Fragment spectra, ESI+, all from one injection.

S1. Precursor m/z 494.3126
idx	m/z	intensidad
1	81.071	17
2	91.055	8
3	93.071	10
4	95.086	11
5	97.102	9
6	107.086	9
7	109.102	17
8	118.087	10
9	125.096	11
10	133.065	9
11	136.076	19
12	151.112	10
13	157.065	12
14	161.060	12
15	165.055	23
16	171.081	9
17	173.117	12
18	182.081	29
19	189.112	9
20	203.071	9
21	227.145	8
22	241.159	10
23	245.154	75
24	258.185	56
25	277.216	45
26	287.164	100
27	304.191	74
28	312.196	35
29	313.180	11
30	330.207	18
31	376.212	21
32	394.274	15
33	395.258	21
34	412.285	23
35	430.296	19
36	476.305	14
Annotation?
Ion formula C27H44NO7+; adduct and structure open. RT = 371 s.
Annotated peaks: 430.296 = C26H40NO4+ (CH2O2 + H2O lost); 412.285 = C26H38NO3+ (CH6O4 lost); 395.258 = C26H35O3+ (CH9NO4 lost); 394.274 = C26H36NO2+; 376.212 = C21H30NO5+; 330.207 = C20H28NO3+; 304.191 = C18H26NO3+; 287.164 = C18H23O3+; 277.216 = C18H29O2+; 258.185 = C17H24NO+; 245.154 = C16H21O2+; 241.159 = C17H21O+; 203.071 = C12H11O3+; 189.112 = C9H17O4+; 182.081 = C9H12NO3+; 173.117 = C9H17O3+; 171.081 = C12H11O+; 165.055 = C9H9O3+; 161.060 = C10H9O2+; 157.065 = C11H9O+; 151.112 = C10H15O+; 136.076 = C8H10NO+; 133.065 = C9H9O+; 125.096 = C8H13O+; 118.087 = C5H12NO2+; 109.102 = C8H13+; 107.086 = C8H11+; 97.102 = C7H13+; 95.086 = C7H11+; 93.071 = C7H9+; 91.055 = C7H7+; 81.071 = C6H9+

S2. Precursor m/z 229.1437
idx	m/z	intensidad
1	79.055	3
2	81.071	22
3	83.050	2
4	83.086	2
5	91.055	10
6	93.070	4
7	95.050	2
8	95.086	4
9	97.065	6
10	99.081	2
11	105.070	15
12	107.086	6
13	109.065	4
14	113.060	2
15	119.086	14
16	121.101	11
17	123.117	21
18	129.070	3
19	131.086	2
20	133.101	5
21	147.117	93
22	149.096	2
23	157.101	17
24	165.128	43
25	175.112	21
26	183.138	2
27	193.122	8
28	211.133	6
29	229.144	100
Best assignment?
C12H20O4, [M+H]+: FA 12:2;O2 or an isomer (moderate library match). RT = 355 s.
Annotated peaks: 229.144 = C12H21O4+ precursor; 193.122 = C12H17O2+ (2 H2O lost); 183.138 = C11H19O2+ (CH2O2 lost); 175.112 = C12H15O+ (3 H2O lost); 165.128 = C11H17O+ (CH2O2 + H2O lost); 157.101 = C12H13+ (H8O4 lost); 147.117 = C11H15+ (CH6O4 lost); 133.101 = C10H13+ (C2H8O4 lost); 129.070 = C10H9+; 123.117 = C9H15+; 121.101 = C9H13+; 119.086 = C9H11+; 113.060 = C6H9O2+; 109.065 = C7H9O+; 107.086 = C8H11+; 105.070 = C8H9+; 99.081 = C6H11O+; 97.065 = C6H9O+; 95.086 = C7H11+; 95.050 = C6H7O+; 93.070 = C7H9+; 91.055 = C7H7+; 83.086 = C6H11+; 83.050 = C5H7O+; 81.071 = C6H9+; 79.055 = C6H7+

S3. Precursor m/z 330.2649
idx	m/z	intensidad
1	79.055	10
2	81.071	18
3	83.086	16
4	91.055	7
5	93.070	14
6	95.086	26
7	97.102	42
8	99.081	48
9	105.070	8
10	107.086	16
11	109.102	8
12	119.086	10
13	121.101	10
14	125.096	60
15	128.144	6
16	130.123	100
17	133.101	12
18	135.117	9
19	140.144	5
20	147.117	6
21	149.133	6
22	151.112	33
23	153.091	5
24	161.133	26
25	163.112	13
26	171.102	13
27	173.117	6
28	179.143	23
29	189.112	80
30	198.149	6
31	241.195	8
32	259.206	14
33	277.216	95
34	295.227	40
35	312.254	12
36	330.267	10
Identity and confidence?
Ion formula C18H36NO4+; adduct and structure open. RT = 357 s.
Annotated peaks: 330.267 = C18H36NO4+ precursor; 312.254 = C18H34NO3+ (H2O lost); 295.227 = C18H31O3+ (H2O + NH3 lost); 277.216 = C18H29O2+ (2 H2O + NH3 lost); 259.206 = C18H27O+ (H9NO3 lost); 241.195 = C18H25+ (H11NO4 lost); 198.149 = C11H20NO2+; 189.112 = C9H17O4+; 179.143 = C12H19O+; 173.117 = C9H17O3+; 171.102 = C9H15O3+; 163.112 = C11H15O+; 161.133 = C12H17+; 153.091 = C9H13O2+; 151.112 = C10H15O+; 149.133 = C11H17+; 147.117 = C11H15+; 135.117 = C10H15+; 133.101 = C10H13+; 125.096 = C8H13O+; 121.101 = C9H13+; 119.086 = C9H11+; 109.102 = C8H13+; 107.086 = C8H11+; 105.070 = C8H9+; 99.081 = C6H11O+; 97.102 = C7H13+; 95.086 = C7H11+; 93.070 = C7H9+; 91.055 = C7H7+; 83.086 = C6H11+; 81.071 = C6H9+; 79.055 = C6H7+

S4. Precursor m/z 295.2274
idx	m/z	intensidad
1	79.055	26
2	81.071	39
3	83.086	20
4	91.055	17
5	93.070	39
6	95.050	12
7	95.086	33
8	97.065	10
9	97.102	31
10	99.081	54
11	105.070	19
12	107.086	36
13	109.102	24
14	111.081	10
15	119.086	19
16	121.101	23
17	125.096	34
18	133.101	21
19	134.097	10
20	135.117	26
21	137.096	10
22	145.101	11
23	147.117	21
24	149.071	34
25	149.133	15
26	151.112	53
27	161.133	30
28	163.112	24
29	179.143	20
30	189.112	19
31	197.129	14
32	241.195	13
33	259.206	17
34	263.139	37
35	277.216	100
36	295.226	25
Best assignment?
Ion formula C18H31O3+; adduct and structure open. RT = 356 s.
Annotated peaks: 295.226 = C18H31O3+ precursor; 277.216 = C18H29O2+ (H2O lost); 259.206 = C18H27O+ (2 H2O lost); 241.195 = C18H25+ (3 H2O lost); 179.143 = C12H19O+; 163.112 = C11H15O+; 161.133 = C12H17+; 151.112 = C10H15O+; 149.133 = C11H17+; 147.117 = C11H15+; 145.101 = C11H13+; 137.096 = C9H13O+; 135.117 = C10H15+; 133.101 = C10H13+; 125.096 = C8H13O+; 121.101 = C9H13+; 119.086 = C9H11+; 111.081 = C7H11O+; 109.102 = C8H13+; 107.086 = C8H11+; 105.070 = C8H9+; 99.081 = C6H11O+; 97.102 = C7H13+; 97.065 = C6H9O+; 95.086 = C7H11+; 95.050 = C6H7O+; 93.070 = C7H9+; 91.055 = C7H7+; 83.086 = C6H11+; 81.071 = C6H9+; 79.055 = C6H7+

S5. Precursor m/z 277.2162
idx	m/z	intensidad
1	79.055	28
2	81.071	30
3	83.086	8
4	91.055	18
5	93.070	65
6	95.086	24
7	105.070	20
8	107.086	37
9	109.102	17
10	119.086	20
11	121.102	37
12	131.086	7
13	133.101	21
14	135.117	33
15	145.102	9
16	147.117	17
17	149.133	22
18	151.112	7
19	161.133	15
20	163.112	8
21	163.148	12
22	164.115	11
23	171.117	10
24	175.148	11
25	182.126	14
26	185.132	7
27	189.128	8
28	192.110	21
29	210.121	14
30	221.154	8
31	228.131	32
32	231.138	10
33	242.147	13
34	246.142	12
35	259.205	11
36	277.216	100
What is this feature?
Ion formula C18H29O2+; adduct and structure open. RT = 360 s.
Annotated peaks: 277.216 = C18H29O2+ precursor; 259.205 = C18H27O+ (H2O lost); 221.154 = C14H21O2+ (C4H8 lost); 189.128 = C13H17O+ (C5H12O lost); 175.148 = C13H19+; 163.148 = C12H19+; 163.112 = C11H15O+; 161.133 = C12H17+; 151.112 = C10H15O+; 149.133 = C11H17+; 147.117 = C11H15+; 145.102 = C11H13+; 135.117 = C10H15+; 133.101 = C10H13+; 131.086 = C10H11+; 121.102 = C9H13+; 119.086 = C9H11+; 109.102 = C8H13+; 107.086 = C8H11+; 105.070 = C8H9+; 95.086 = C7H11+; 93.070 = C7H9+; 91.055 = C7H7+; 83.086 = C6H11+; 81.071 = C6H9+; 79.055 = C6H7+

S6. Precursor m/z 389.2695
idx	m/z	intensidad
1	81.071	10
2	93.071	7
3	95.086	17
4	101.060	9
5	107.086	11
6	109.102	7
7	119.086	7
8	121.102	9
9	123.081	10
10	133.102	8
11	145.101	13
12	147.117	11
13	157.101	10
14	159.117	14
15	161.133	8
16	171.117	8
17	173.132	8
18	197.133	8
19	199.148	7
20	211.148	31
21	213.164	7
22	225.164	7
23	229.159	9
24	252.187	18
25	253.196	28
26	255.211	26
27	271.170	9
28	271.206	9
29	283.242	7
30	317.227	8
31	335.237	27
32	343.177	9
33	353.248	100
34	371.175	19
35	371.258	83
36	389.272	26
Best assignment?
Ion formula C24H37O4+; adduct and structure open. Class: Steroids and steroid derivatives. RT = 367 s.
Annotated peaks: 389.272 = C24H37O4+ precursor; 371.258 = C24H35O3+ (H2O lost); 353.248 = C24H33O2+ (2 H2O lost); 335.237 = C24H31O+ (3 H2O lost); 317.227 = C24H29+ (H8O4 lost); 283.242 = C21H31+; 271.206 = C19H27O+; 271.170 = C18H23O2+; 255.211 = C19H27+; 253.196 = C19H25+; 252.187 = C19H24+•; 229.159 = C16H21O+; 225.164 = C17H21+; 213.164 = C16H21+; 211.148 = C16H19+; 199.148 = C15H19+; 197.133 = C15H17+; 173.132 = C13H17+; 171.117 = C13H15+; 161.133 = C12H17+; 159.117 = C12H15+; 157.101 = C12H13+; 147.117 = C11H15+; 145.101 = C11H13+; 133.102 = C10H13+; 123.081 = C8H11O+; 121.102 = C9H13+; 119.086 = C9H11+; 109.102 = C8H13+; 107.086 = C8H11+; 101.060 = C5H9O2+; 95.086 = C7H11+; 93.071 = C7H9+; 81.071 = C6H9+

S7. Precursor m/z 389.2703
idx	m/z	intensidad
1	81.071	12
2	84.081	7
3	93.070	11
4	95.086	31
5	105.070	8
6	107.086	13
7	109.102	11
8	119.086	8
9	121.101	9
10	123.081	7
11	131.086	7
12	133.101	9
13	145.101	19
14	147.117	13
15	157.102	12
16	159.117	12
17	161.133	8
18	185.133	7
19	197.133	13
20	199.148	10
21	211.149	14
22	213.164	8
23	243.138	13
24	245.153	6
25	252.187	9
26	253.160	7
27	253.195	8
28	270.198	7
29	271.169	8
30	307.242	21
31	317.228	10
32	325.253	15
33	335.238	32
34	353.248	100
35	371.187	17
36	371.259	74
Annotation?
Ion formula C24H37O4+; adduct and structure open. Class: Steroids and steroid derivatives. RT = 361 s.
Annotated peaks: 371.259 = C24H35O3+ (H2O lost); 353.248 = C24H33O2+ (2 H2O lost); 335.238 = C24H31O+ (3 H2O lost); 325.253 = C23H33O+ (CH2O2 + H2O lost); 317.228 = C24H29+ (H8O4 lost); 307.242 = C23H31+ (CH6O4 lost); 271.169 = C18H23O2+; 253.195 = C19H25+; 245.153 = C16H21O2+; 243.138 = C16H19O2+; 213.164 = C16H21+; 211.149 = C16H19+; 199.148 = C15H19+; 197.133 = C15H17+; 185.133 = C14H17+; 161.133 = C12H17+; 159.117 = C12H15+; 157.102 = C12H13+; 147.117 = C11H15+; 145.101 = C11H13+; 133.101 = C10H13+; 131.086 = C10H11+; 123.081 = C8H11O+; 121.101 = C9H13+; 119.086 = C9H11+; 109.102 = C8H13+; 107.086 = C8H11+; 105.070 = C8H9+; 95.086 = C7H11+; 93.070 = C7H9+; 81.071 = C6H9+

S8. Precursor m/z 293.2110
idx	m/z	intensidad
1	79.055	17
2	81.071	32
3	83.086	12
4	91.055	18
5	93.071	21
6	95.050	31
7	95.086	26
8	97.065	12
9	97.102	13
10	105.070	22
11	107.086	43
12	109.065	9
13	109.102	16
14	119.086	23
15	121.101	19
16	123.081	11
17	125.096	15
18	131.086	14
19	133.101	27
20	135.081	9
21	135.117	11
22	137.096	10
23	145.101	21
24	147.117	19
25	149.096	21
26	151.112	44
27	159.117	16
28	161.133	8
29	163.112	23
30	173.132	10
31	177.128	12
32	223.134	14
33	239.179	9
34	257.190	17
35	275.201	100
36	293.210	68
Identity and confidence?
Ion formula C18H29O3+; adduct and structure open. Class: Fatty Acyls. RT = 364 s.
Annotated peaks: 293.210 = C18H29O3+ precursor; 275.201 = C18H27O2+ (H2O lost); 257.190 = C18H25O+ (2 H2O lost); 239.179 = C18H23+ (3 H2O lost); 223.134 = C13H19O3+ (C5H10 lost); 177.128 = C12H17O+; 173.132 = C13H17+; 163.112 = C11H15O+; 161.133 = C12H17+; 159.117 = C12H15+; 151.112 = C10H15O+; 149.096 = C10H13O+; 147.117 = C11H15+; 145.101 = C11H13+; 137.096 = C9H13O+; 135.117 = C10H15+; 135.081 = C9H11O+; 133.101 = C10H13+; 131.086 = C10H11+; 125.096 = C8H13O+; 123.081 = C8H11O+; 121.101 = C9H13+; 119.086 = C9H11+; 109.102 = C8H13+; 109.065 = C7H9O+; 107.086 = C8H11+; 105.070 = C8H9+; 97.102 = C7H13+; 97.065 = C6H9O+; 95.086 = C7H11+; 95.050 = C6H7O+; 93.071 = C7H9+; 91.055 = C7H7+; 83.086 = C6H11+; 81.071 = C6H9+; 79.055 = C6H7+

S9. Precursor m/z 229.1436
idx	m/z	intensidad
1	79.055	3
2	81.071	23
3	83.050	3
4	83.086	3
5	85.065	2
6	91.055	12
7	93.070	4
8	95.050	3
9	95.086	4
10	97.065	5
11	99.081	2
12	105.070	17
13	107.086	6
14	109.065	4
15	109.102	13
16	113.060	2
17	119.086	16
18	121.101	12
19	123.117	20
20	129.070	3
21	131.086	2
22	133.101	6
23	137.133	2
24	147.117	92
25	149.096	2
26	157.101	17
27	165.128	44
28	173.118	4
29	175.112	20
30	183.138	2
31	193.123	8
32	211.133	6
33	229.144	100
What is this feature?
Tentative: FA 12:2;O2 (C12H20O4, [M+H]+). The places of the oxygens and of any double bond are not determined. RT = 362 s.
Annotated peaks: 229.144 = C12H21O4+ precursor; 193.123 = C12H17O2+ (2 H2O lost); 183.138 = C11H19O2+ (CH2O2 lost); 175.112 = C12H15O+ (3 H2O lost); 165.128 = C11H17O+ (CH2O2 + H2O lost); 157.101 = C12H13+ (H8O4 lost); 147.117 = C11H15+ (CH6O4 lost); 137.133 = C10H17+ (C2H4O4 lost); 133.101 = C10H13+ (C2H8O4 lost); 129.070 = C10H9+; 123.117 = C9H15+; 121.101 = C9H13+; 119.086 = C9H11+; 113.060 = C6H9O2+; 109.102 = C8H13+; 109.065 = C7H9O+; 107.086 = C8H11+; 105.070 = C8H9+; 99.081 = C6H11O+; 97.065 = C6H9O+; 95.086 = C7H11+; 95.050 = C6H7O+; 93.070 = C7H9+; 91.055 = C7H7+; 85.065 = C5H9O+; 83.086 = C6H11+; 83.050 = C5H7O+; 81.071 = C6H9+; 79.055 = C6H7+

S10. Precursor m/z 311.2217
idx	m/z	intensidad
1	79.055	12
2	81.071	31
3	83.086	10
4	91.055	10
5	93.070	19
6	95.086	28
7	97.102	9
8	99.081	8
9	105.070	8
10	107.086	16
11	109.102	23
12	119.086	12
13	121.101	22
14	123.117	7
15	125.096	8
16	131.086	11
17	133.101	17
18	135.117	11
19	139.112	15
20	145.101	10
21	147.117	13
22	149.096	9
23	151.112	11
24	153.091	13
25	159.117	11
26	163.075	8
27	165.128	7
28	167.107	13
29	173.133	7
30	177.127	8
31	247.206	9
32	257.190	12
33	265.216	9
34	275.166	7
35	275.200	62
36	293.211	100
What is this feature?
Ion formula C18H31O4+; adduct and structure open. RT = 374 s.
Annotated peaks: 293.211 = C18H29O3+ (H2O lost); 275.200 = C18H27O2+ (2 H2O lost); 265.216 = C17H29O2+ (CH2O2 lost); 257.190 = C18H25O+ (3 H2O lost); 247.206 = C17H27O+ (CH2O2 + H2O lost); 177.127 = C12H17O+; 167.107 = C10H15O2+; 165.128 = C11H17O+; 163.075 = C10H11O2+; 159.117 = C12H15+; 153.091 = C9H13O2+; 151.112 = C10H15O+; 149.096 = C10H13O+; 147.117 = C11H15+; 145.101 = C11H13+; 139.112 = C9H15O+; 135.117 = C10H15+; 133.101 = C10H13+; 131.086 = C10H11+; 125.096 = C8H13O+; 123.117 = C9H15+; 121.101 = C9H13+; 119.086 = C9H11+; 109.102 = C8H13+; 107.086 = C8H11+; 105.070 = C8H9+; 99.081 = C6H11O+; 97.102 = C7H13+; 95.086 = C7H11+; 93.070 = C7H9+; 91.055 = C7H7+; 83.086 = C6H11+; 81.071 = C6H9+; 79.055 = C6H7+

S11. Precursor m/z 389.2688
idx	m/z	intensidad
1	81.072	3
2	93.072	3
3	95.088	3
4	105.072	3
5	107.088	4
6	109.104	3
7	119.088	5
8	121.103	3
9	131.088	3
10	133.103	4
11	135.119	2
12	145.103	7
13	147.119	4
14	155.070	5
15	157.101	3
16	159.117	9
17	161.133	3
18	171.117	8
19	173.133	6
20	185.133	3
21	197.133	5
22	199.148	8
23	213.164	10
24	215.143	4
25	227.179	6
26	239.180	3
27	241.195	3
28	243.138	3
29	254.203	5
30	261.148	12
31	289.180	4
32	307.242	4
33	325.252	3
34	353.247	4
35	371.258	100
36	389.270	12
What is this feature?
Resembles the [M+H-2H2O]+ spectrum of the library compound (CC(CCCC(=O)O)C1CCC2C3C(O)CC4CC(O)CCC4(C)C3CC(O)C12C, m/z 387.2894); the precursor differs by +O -CH2. Ion formula C24H37O4+. The link is tentative. RT = 373 s.
Annotated peaks: 389.270 = C24H37O4+ precursor; 371.258 = C24H35O3+ (H2O lost); 353.247 = C24H33O2+ (2 H2O lost); 289.180 = C18H25O3+; 261.148 = C16H21O3+; 243.138 = C16H19O2+; 241.195 = C18H25+; 239.180 = C18H23+; 227.179 = C17H23+; 215.143 = C15H19O+; 213.164 = C16H21+; 199.148 = C15H19+; 197.133 = C15H17+; 185.133 = C14H17+; 173.133 = C13H17+; 171.117 = C13H15+; 161.133 = C12H17+; 159.117 = C12H15+; 157.101 = C12H13+

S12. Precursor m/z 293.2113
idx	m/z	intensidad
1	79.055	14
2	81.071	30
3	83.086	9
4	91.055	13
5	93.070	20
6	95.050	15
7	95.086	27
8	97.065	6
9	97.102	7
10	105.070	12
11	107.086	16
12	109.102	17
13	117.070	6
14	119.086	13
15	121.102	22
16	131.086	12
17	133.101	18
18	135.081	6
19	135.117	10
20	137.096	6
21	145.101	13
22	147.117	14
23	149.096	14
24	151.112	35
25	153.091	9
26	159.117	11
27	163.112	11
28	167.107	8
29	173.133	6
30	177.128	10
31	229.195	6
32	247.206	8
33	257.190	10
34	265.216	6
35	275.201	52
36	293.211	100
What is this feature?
Ion formula C18H29O3+; adduct and structure open. Class: Fatty Acyls. RT = 375 s.
Annotated peaks: 293.211 = C18H29O3+ precursor; 275.201 = C18H27O2+ (H2O lost); 265.216 = C17H29O2+ (CO lost); 257.190 = C18H25O+ (2 H2O lost); 247.206 = C17H27O+ (CH2O2 lost); 229.195 = C17H25+ (CH2O2 + H2O lost); 177.128 = C12H17O+; 173.133 = C13H17+; 167.107 = C10H15O2+; 163.112 = C11H15O+; 159.117 = C12H15+; 153.091 = C9H13O2+; 151.112 = C10H15O+; 149.096 = C10H13O+; 147.117 = C11H15+; 145.101 = C11H13+; 137.096 = C9H13O+; 135.117 = C10H15+; 135.081 = C9H11O+; 133.101 = C10H13+; 131.086 = C10H11+; 121.102 = C9H13+; 119.086 = C9H11+; 117.070 = C9H9+; 109.102 = C8H13+; 107.086 = C8H11+; 105.070 = C8H9+; 97.102 = C7H13+; 97.065 = C6H9O+; 95.086 = C7H11+; 95.050 = C6H7O+; 93.070 = C7H9+; 91.055 = C7H7+; 83.086 = C6H11+; 81.071 = C6H9+; 79.055 = C6H7+

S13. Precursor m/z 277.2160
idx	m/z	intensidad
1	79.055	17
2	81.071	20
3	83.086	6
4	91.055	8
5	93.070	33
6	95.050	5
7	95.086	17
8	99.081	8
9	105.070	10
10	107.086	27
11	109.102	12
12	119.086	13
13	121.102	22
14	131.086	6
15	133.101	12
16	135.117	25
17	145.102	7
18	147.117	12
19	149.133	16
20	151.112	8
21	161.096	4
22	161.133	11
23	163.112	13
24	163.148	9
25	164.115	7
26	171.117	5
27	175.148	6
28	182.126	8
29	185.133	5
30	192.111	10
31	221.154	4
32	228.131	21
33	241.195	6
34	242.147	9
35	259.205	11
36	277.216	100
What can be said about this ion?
Ion formula C18H29O2+; adduct and structure open. RT = 378 s.
Annotated peaks: 277.216 = C18H29O2+ precursor; 259.205 = C18H27O+ (H2O lost); 241.195 = C18H25+ (2 H2O lost); 221.154 = C14H21O2+ (C4H8 lost); 175.148 = C13H19+; 163.148 = C12H19+; 163.112 = C11H15O+; 161.133 = C12H17+; 161.096 = C11H13O+; 151.112 = C10H15O+; 149.133 = C11H17+; 147.117 = C11H15+; 145.102 = C11H13+; 135.117 = C10H15+; 133.101 = C10H13+; 131.086 = C10H11+; 121.102 = C9H13+; 119.086 = C9H11+; 109.102 = C8H13+; 107.086 = C8H11+; 105.070 = C8H9+; 99.081 = C6H11O+; 95.086 = C7H11+; 95.050 = C6H7O+; 93.070 = C7H9+; 91.055 = C7H7+; 83.086 = C6H11+; 81.071 = C6H9+; 79.055 = C6H7+

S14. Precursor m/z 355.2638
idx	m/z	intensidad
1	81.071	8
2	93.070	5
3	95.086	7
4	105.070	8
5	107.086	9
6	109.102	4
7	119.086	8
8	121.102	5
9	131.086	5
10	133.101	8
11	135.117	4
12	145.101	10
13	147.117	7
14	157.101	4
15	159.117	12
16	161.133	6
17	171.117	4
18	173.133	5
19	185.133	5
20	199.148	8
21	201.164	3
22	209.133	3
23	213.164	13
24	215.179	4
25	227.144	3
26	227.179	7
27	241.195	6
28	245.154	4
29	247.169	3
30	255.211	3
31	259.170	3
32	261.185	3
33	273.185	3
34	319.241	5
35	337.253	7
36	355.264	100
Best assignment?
Ion formula C24H35O2+; adduct and structure open. RT = 378 s.
Annotated peaks: 355.264 = C24H35O2+ precursor; 337.253 = C24H33O+ (H2O lost); 273.185 = C18H25O2+ (C6H10 lost); 261.185 = C17H25O2+ (C7H10 lost); 259.170 = C17H23O2+ (C7H12 lost); 255.211 = C19H27+; 247.169 = C16H23O2+; 245.154 = C16H21O2+; 241.195 = C18H25+; 227.179 = C17H23+; 227.144 = C16H19O+; 215.179 = C16H23+; 213.164 = C16H21+; 209.133 = C16H17+; 201.164 = C15H21+; 199.148 = C15H19+; 185.133 = C14H17+; 173.133 = C13H17+; 171.117 = C13H15+; 161.133 = C12H17+; 159.117 = C12H15+; 157.101 = C12H13+; 147.117 = C11H15+; 145.101 = C11H13+; 135.117 = C10H15+; 133.101 = C10H13+; 131.086 = C10H11+; 121.102 = C9H13+; 119.086 = C9H11+; 109.102 = C8H13+; 107.086 = C8H11+; 105.070 = C8H9+; 95.086 = C7H11+; 93.070 = C7H9+; 81.071 = C6H9+

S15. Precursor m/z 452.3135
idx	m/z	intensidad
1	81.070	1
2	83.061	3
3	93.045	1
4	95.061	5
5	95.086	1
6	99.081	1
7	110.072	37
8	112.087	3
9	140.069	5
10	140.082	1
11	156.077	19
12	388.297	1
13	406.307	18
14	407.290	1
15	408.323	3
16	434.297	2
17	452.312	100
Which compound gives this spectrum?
Level 3: related to FA 14:1 amide of histidine, with +C4H8O2 (+88.0524 Da). Ion C24H42N3O5+, neutral C24H41N3O5. Treat the relationship as a lead only. RT = 357 s.
Annotated peaks: 452.312 = C24H42N3O5+ precursor; 406.307 = C23H40N3O3+ (CH2O2 lost); 156.077 = C6H10N3O2+; 110.072 = C5H8N3+; 95.086 = C7H11+; 95.061 = C5H7N2+; 93.045 = C5H5N2+; 83.061 = C4H7N2+

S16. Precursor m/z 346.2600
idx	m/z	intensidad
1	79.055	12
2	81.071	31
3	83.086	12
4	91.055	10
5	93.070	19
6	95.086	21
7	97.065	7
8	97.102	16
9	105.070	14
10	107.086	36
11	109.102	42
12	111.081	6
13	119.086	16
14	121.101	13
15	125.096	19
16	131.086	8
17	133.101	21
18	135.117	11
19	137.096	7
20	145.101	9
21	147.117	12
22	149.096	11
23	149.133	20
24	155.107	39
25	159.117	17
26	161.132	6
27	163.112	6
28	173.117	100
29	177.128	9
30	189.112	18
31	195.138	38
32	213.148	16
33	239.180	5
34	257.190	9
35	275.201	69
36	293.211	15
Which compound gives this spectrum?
C18H36NO5+; most likely C18H32O5 as [M+NH4]+. No structure assigned. Class: Fatty Acyls. RT = 364 s.
Annotated peaks: 293.211 = C18H29O3+ (2 H2O + NH3 lost); 275.201 = C18H27O2+ (H9NO3 lost); 257.190 = C18H25O+ (H11NO4 lost); 213.148 = C12H21O3+; 189.112 = C9H17O4+; 177.128 = C12H17O+; 173.117 = C9H17O3+; 163.112 = C11H15O+; 161.132 = C12H17+; 159.117 = C12H15+; 155.107 = C9H15O2+; 149.133 = C11H17+; 149.096 = C10H13O+; 147.117 = C11H15+; 145.101 = C11H13+; 137.096 = C9H13O+; 135.117 = C10H15+; 133.101 = C10H13+; 131.086 = C10H11+; 125.096 = C8H13O+; 121.101 = C9H13+; 119.086 = C9H11+; 111.081 = C7H11O+; 109.102 = C8H13+; 107.086 = C8H11+; 105.070 = C8H9+; 97.102 = C7H13+; 97.065 = C6H9O+; 95.086 = C7H11+; 93.070 = C7H9+; 91.055 = C7H7+; 83.086 = C6H11+; 81.071 = C6H9+; 79.055 = C6H7+

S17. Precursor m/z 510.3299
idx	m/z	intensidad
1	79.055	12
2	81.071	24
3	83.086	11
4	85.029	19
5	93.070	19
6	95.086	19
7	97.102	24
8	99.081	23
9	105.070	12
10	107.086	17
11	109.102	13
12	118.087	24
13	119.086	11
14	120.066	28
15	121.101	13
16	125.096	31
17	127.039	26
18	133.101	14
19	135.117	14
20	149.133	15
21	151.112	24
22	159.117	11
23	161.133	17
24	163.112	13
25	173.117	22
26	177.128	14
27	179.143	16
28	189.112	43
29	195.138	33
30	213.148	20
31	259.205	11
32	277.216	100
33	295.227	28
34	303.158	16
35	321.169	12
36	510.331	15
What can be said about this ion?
Ion formula C24H48NO10+; adduct and structure open. RT = 359 s.
Annotated peaks: 510.331 = C24H48NO10+ precursor; 277.216 = C18H29O2+; 259.205 = C18H27O+; 213.148 = C12H21O3+; 195.138 = C12H19O2+; 189.112 = C9H17O4+; 179.143 = C12H19O+; 177.128 = C12H17O+; 173.117 = C9H17O3+; 163.112 = C11H15O+; 161.133 = C12H17+; 159.117 = C12H15+; 151.112 = C10H15O+; 149.133 = C11H17+; 135.117 = C10H15+; 133.101 = C10H13+; 127.039 = C6H7O3+; 125.096 = C8H13O+; 121.101 = C9H13+; 119.086 = C9H11+; 109.102 = C8H13+; 107.086 = C8H11+; 105.070 = C8H9+; 99.081 = C6H11O+; 97.102 = C7H13+; 95.086 = C7H11+; 93.070 = C7H9+; 85.029 = C4H5O2+; 83.086 = C6H11+; 81.071 = C6H9+; 79.055 = C6H7+

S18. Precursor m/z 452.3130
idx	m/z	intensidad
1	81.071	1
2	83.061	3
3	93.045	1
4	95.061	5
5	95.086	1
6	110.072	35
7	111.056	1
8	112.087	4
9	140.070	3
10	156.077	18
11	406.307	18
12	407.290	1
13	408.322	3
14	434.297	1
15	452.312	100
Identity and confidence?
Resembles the [M+H]+ spectrum of FA 14:1 amide of histidine (m/z 364.2595); the precursor differs by +C4H8O2. Formula C24H41N3O5, [M+H]+. Treat the relationship as a lead only. RT = 363 s.
Annotated peaks: 452.312 = C24H42N3O5+ precursor; 406.307 = C23H40N3O3+ (CH2O2 lost); 156.077 = C6H10N3O2+; 110.072 = C5H8N3+; 95.086 = C7H11+; 95.061 = C5H7N2+; 93.045 = C5H5N2+; 83.061 = C4H7N2+

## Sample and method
Sample origin: Mus musculus
Instrument: Q Exactive
Preparation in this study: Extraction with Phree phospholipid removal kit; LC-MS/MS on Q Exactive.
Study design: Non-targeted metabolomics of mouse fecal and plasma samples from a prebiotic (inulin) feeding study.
Extract: Phree phospholipid removal kit
Material: feces
Treatment: inulin prebiotic
Title: Plasma and Fecal Samples
